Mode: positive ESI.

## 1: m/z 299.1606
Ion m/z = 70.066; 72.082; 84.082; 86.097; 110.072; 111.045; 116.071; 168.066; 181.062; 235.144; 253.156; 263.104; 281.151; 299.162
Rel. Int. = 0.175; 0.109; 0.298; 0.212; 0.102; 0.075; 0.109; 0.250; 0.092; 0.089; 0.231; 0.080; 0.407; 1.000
annotation = C4H8N+; C4H10N+; C5H10N+; C5H12N+; -; C6H7O2+; C5H10NO2+; C8H10NO3+; C8H9N2O3+; -; C13H21N2O3+ (CH2O2 lost); -; C14H21N2O4+ (H2O lost); C14H23N2O5+ precursor
Interpretation: C14H23N2O5+; most likely C14H22N2O5 as [M+H]+. No structure assigned. RT 657 s.

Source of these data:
Organism or sample type: Mus musculus
Mass spectrometer: Q-Exactive
Study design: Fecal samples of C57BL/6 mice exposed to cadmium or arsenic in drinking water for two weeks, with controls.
Sample: strain: C57BL/6; material: feces; time: 2 weeks exposure; medium: drinking water; method: nanoLC Q-Exactive positive DDA
Data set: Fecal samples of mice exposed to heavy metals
